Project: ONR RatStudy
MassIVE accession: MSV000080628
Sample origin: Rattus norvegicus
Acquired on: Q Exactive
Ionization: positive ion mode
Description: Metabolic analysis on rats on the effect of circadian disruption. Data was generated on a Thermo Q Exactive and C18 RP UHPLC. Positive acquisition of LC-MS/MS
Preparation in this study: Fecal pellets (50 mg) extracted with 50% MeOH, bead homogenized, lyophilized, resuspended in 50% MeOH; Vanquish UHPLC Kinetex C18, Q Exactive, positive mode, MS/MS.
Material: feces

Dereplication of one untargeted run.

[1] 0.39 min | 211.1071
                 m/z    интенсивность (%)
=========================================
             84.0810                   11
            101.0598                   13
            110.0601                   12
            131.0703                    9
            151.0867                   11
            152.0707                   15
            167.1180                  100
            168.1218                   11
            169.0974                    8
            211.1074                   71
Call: Composition C10H15N2O3+; not identified further. Confidence 0.99.

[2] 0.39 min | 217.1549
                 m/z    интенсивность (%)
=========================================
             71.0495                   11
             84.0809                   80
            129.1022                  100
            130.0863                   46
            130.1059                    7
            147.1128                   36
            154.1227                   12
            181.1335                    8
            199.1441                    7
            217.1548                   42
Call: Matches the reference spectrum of Lys-C4:0. Formula C10H20N2O3, ion [M+H]+, structure C(CN)CCC(NC(=O)CCC)C(=O)O. Ambiguous: C4:0 N-Acyl Lysine (CCCC(=O)NCCCCC(N)C(=O)O) fits too.

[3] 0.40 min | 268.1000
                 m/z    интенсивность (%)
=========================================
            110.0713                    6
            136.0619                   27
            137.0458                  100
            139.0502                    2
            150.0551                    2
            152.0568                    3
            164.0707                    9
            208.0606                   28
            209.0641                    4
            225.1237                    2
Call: Unassigned.

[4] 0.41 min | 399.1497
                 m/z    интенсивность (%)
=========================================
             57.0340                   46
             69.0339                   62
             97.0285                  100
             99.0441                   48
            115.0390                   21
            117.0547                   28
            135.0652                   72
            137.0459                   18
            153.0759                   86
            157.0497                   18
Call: Composition C15H27O12+; not identified further. Confidence 0.92.

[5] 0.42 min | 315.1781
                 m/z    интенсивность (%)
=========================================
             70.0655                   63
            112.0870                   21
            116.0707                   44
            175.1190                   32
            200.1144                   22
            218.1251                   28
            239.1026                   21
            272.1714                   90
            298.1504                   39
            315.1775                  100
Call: Assigned ions: 272.1714 C11H22N5O3+, 70.0655 C4H8N+. C12H23N6O4+; most likely C12H22N6O4 as [M+H]+. No structure assigned. Likely class: Polypeptides. Confidence 0.99.

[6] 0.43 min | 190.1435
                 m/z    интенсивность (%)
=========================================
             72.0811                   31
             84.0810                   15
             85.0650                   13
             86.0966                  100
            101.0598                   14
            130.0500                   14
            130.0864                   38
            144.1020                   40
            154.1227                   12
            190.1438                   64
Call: Fragment formulas: 144.1020 C7H14NO2+, 86.0966 C5H12N+. C9H20NO3+; most likely C9H19NO3 as [M+H]+. No structure assigned. Confidence 0.96.
Candidates for C9H19NO3 [M+H]+, with the chance of each: CC(C)CC(NC(C)CO)C(=O)O: 0.14; something else: 0.86

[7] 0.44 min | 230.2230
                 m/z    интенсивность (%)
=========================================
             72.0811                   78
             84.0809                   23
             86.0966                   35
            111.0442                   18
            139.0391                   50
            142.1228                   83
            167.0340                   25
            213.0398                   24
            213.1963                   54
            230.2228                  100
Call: Fragments: 213.1963 C12H25N2O+, 142.1228 C8H16NO+, 72.0811 C4H10N+. C12H28N3O+; most likely C12H27N3O as [M+H]+. No structure assigned. Likely class: Carboximidic acids and derivatives. Confidence 0.97.

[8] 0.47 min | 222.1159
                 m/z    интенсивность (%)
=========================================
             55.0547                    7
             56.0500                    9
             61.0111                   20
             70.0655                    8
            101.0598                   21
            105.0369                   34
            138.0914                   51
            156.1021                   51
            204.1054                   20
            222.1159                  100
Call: C9H20NO3S+; most likely C9H19NO3S as [M+H]+. No structure assigned. Confidence 0.98.

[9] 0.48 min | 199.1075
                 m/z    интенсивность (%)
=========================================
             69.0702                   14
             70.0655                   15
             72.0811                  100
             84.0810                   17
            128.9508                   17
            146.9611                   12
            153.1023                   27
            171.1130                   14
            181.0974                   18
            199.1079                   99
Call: Fragment formulas: 181.0974 C9H13N2O2+, 153.1023 C8H13N2O+, 72.0811 C4H10N+. C9H15N2O3+; most likely C9H14N2O3 as [M+H]+. No structure assigned. Likely class: Carboxylic acids and derivatives. Confidence 0.76.

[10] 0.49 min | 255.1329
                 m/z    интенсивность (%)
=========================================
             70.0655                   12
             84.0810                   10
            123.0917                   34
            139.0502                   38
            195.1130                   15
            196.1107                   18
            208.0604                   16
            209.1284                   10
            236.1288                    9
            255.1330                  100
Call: Composition C12H19N2O4+; not identified further. Confidence 0.95.

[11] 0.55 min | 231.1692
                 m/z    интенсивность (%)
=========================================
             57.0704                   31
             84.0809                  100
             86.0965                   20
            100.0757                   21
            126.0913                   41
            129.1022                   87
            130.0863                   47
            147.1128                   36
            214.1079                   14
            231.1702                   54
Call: Fragments: 130.0863 C6H12NO2+, 129.1022 C6H13N2O+, 126.0913 C7H12NO+, 84.0809 C5H10N+. C11H23N2O3+; most likely C11H22N2O3 as [M+H]+. No structure assigned. Likely class: Carboxylic acids and derivatives. Confidence 0.94.
Candidates for C11H22N2O3 [M+H]+, with the chance of each: 6-amino-2-(3-methylbutanoylamino)hexanoic acid, CC(C)CC(=O)NC(CCCCN)C(=O)O: 0.12; Lys-C5:0, CCCCC(=O)NC(CCCCN)C(=O)O (in silico): 0.12; 2-amino-6-(pentanoylamino)hexanoic acid, CCCCC(=O)NCCCCC(N)C(=O)O (in silico): 0.03; something else: 0.73

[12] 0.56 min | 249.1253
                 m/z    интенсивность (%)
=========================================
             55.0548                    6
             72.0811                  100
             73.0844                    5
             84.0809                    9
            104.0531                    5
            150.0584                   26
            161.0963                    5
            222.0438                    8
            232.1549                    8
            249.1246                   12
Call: Characteristic ions: 72.0811 valine immonium. C10H20N2O3S, [M+H]+: CSCCC(NC(=O)C(N)C(C)C)C(=O)O or an isomer (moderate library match). (Organic acids and derivatives > Carboxylic acids and derivatives)

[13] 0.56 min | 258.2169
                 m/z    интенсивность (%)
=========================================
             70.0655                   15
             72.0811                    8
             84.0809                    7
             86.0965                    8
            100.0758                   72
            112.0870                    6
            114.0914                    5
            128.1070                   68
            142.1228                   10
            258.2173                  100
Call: C13H28N3O2+; most likely C13H27N3O2 as [M+H]+. No structure assigned. Confidence 0.84.
Candidates for C13H27N3O2 [M+H]+, with the chance of each: CCCC(=O)NCCCCNCCCNC(C)=O (in silico): 0.12; CCCC(=O)NCCCNCCCCNC(C)=O (in silico): 0.07; something else: 0.81

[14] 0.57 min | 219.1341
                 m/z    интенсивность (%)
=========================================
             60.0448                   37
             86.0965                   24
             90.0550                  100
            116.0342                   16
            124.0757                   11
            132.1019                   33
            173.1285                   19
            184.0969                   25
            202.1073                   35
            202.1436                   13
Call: C9H19N2O4+; most likely C9H18N2O4 as [M+H]+. No structure assigned. Confidence 0.96.
Candidates for C9H18N2O4 [M+H]+, with the chance of each: Pantothenamide, CC(C)(CO)C(O)C(=O)NCCC(N)=O: 0.47; CC(C)(CN)C(O)C(=O)NCCC(=O)O: 0.04; something else: 0.49

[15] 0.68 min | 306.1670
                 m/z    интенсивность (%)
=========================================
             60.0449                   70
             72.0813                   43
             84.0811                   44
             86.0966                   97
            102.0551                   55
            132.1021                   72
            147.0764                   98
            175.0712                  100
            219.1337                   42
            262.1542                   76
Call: Assigned ions: 175.0712 C6H11N2O4+, 147.0764 C5H11N2O3+, 86.0966 C5H12N+. C12H24N3O6+; most likely C12H23N3O6 as [M+H]+. No structure assigned. Likely class: Polypeptides. Confidence 1.00.
Candidates for C12H23N3O6 [M+H]+, with the chance of each: Ser-Ser-Ile, CCC(C)C(NC(=O)C(CO)NC(=O)C(N)CO)C(=O)O: 0.11; something else: 0.89

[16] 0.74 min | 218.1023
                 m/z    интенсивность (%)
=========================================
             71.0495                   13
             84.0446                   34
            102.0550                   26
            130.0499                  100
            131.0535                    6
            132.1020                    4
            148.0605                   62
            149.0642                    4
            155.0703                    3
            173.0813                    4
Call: C9H16NO5+; most likely C9H15NO5 as [M+H]+. No structure assigned. Likely class: Carboxylic acids and derivatives. Confidence 0.99.
Candidates for C9H15NO5 [M+H]+, with the chance of each: 2-(butanoylamino)pentanedioic acid, CCCC(=O)NC(CCC(=O)O)C(=O)O: 0.43; something else: 0.57

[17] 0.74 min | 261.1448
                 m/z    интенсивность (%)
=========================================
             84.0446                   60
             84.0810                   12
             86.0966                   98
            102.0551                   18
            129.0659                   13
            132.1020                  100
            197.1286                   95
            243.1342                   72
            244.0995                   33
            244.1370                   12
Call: Fragment formulas: 197.1286 C10H17N2O2+, 132.1020 C6H14NO2+, 86.0966 C5H12N+. C11H21N2O5+; most likely C11H20N2O5 as [M+H]+. No structure assigned. Likely class: Carboxylic acids and derivatives. Confidence 0.96.
Candidates for C11H20N2O5 [M+H]+, with the chance of each: glutamylisoleucine, CCC(C)C(NC(=O)C(N)CCC(=O)O)C(=O)O: 0.43; Glu-Leu, CC(C)CC(NC(=O)C(N)CCC(=O)O)C(=O)O: 0.03; gamma-Glu-Ile, CCC(C)C(NC(=O)CCC(N)C(=O)O)C(=O)O: 0.03; something else: 0.51

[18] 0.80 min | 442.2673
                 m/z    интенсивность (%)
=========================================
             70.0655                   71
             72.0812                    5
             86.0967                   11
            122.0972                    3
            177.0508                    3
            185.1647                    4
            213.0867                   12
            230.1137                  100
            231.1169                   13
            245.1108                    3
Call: Peaks explained: 230.1137 C9H16N3O4+, 213.0867 C9H13N2O4+, 185.1647 C10H21N2O+, 86.0967 C5H12N+, 72.0812 C4H10N+, 70.0655 C4H8N+. C20H36N5O6+; most likely C20H35N5O6 as [M+H]+. No structure assigned. Confidence 0.98.
Candidates for C20H35N5O6 [M+H]+, with the chance of each: CC(C)CC(N)C(=O)NC(C(=O)N1CCCC1C(=O)NC(CC(N)=O)C(=O)O)C(C)C (in silico): 0.07; CCC(C)C(N)C(=O)NC(C(=O)N1CCCC1C(=O)NC(CC(N)=O)C(=O)O)C(C)C (in silico): 0.04; something else: 0.89

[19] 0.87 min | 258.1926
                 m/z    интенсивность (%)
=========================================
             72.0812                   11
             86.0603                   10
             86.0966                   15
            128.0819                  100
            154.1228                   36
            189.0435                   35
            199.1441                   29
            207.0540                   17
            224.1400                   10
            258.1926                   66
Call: C11H24N5O2+; most likely C11H23N5O2 as [M+H]+. No structure assigned. Likely class: Carboxylic acids and derivatives. Confidence 0.93.
Candidates for C11H23N5O2 [M+H]+, with the chance of each: CC(C)CC(NC(=O)CCCN=C(N)N)C(N)=O (in silico): 0.08; CCC(C)C(NC(=O)CCCN=C(N)N)C(N)=O (in silico): 0.07; something else: 0.85

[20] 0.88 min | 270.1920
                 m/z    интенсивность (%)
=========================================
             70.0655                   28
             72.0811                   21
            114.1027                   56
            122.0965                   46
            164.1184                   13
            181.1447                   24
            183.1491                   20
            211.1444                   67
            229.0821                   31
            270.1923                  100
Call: Ion formula probably C12H24N5O2+. Confidence 0.69.
Candidates for C12H23N5O2 [M+H]+, with the chance of each: cyclo(L-Leu-Arg), CC(C)CC1NC(=O)C(CCCNC(=N)N)NC1=O: 0.10; something else: 0.90

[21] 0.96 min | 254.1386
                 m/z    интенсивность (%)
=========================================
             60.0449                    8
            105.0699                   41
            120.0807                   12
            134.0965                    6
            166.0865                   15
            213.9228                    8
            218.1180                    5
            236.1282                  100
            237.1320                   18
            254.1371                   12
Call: C13H20NO4+; most likely C13H19NO4 as [M+H]+. No structure assigned. Likely class: Benzene and substituted derivatives. Confidence 0.93.

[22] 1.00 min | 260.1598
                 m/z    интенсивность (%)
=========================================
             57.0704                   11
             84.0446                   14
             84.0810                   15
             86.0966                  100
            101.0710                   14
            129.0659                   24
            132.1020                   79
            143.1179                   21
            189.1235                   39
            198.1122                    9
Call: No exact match. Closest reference: Gly-Ile, CCC(C)C(NC(=O)CN)C(=O)O ([M+H]+ 189.1234), shifted by +71.0371 (+C3H5NO). Likely C11H21N3O4, observed as [M+H]+. The scaffold is a hypothesis.

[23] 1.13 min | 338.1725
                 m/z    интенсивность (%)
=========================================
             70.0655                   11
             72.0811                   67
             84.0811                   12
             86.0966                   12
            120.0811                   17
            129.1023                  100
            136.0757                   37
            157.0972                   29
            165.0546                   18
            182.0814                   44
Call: C16H24N3O5+; most likely C16H23N3O5 as [M+H]+. No structure assigned. Confidence 0.99.
Candidates for C16H23N3O5 [M+H]+, with the chance of each: Gly-Val-Tyr, CC(C)C(NC(=O)CN)C(=O)NC(Cc1ccc(O)cc1)C(=O)O: 0.19; Val-Gly-Tyr, CC(C)C(N)C(=O)NCC(=O)NC(Cc1ccc(O)cc1)C(=O)O: 0.04; something else: 0.77

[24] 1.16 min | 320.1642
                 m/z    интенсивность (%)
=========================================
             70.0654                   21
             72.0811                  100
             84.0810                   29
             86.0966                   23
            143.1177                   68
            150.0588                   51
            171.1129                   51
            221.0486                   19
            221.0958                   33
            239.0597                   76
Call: Fragments: 171.1129 C8H15N2O2+, 150.0588 C5H12NO2S+, 143.1177 C7H15N2O+, 72.0811 C4H10N+. C13H26N3O4S+; most likely C13H25N3O4S as [M+H]+. No structure assigned. Confidence 0.95.
Candidates for C13H25N3O4S [M+H]+, with the chance of each: Val-Ala-Met, CSCCC(NC(=O)C(C)NC(=O)C(N)C(C)C)C(=O)O: 0.46; something else: 0.54

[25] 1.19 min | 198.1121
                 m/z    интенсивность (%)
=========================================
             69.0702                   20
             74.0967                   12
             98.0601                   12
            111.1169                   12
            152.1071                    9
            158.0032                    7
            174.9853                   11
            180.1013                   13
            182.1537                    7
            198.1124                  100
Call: C10H16NO3+; most likely C10H15NO3 as [M+H]+. No structure assigned. Confidence 0.80.
Candidates for C10H15NO3 [M+H]+, with the chance of each: Mutanocyclin, CC(=O)C1=C(O)C(CC(C)C)NC1=O: 0.07; 1,7-octadienoylglycine, C=CCCCCC(C=O)=NCC(=O)O: 0.06; something else: 0.87

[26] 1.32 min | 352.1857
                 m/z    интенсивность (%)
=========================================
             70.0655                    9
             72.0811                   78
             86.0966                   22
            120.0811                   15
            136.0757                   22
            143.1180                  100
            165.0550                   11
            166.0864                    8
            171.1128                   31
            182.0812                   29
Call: C17H26N3O5+; most likely C17H25N3O5 as [M+H]+. No structure assigned. Likely class: Polypeptides. Confidence 0.97.
Candidates for C17H25N3O5 [M+H]+, with the chance of each: Ala-Val-Tyr, CC(N)C(=O)NC(C(=O)NC(Cc1ccc(O)cc1)C(=O)O)C(C)C: 0.51; Val-Ala-Tyr, CC(NC(=O)C(N)C(C)C)C(=O)NC(Cc1ccc(O)cc1)C(=O)O: 0.10; Gly-Leu-Tyr, CC(C)CC(NC(=O)CN)C(=O)NC(Cc1ccc(O)cc1)C(=O)O: 0.08; something else: 0.31

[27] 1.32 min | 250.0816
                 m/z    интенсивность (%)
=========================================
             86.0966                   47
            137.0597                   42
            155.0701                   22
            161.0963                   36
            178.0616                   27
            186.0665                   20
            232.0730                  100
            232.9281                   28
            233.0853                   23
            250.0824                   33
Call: Fragments: 232.0730 C11H10N3O3+, 178.0616 C8H8N3O2+, 137.0597 C8H9O2+. Composition C11H12N3O4+; not identified further. Confidence 0.98.

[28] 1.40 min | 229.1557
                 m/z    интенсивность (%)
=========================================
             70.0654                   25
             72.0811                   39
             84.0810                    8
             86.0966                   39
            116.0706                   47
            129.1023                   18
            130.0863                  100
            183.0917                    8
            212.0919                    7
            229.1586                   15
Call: C11H21N2O3+; most likely C11H20N2O3 as [M+H]+. No structure assigned. Likely class: Carboxylic acids and derivatives. Confidence 0.94.

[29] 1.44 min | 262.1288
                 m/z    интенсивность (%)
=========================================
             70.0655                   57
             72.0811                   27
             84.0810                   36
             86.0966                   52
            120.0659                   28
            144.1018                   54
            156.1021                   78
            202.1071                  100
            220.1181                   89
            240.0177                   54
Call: C11H20NO6+; most likely C11H19NO6 as [M+H]+. No structure assigned. Likely class: Carboxylic acids and derivatives. Confidence 0.97.

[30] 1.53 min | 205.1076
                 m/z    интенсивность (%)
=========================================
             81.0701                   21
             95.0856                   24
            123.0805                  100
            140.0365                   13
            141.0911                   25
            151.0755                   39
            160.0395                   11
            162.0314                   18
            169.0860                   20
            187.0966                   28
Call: Fragments: 151.0755 C9H11O2+, 123.0805 C8H11O+. C9H17O5+; most likely C9H16O5 as [M+H]+. No structure assigned. Confidence 0.98.
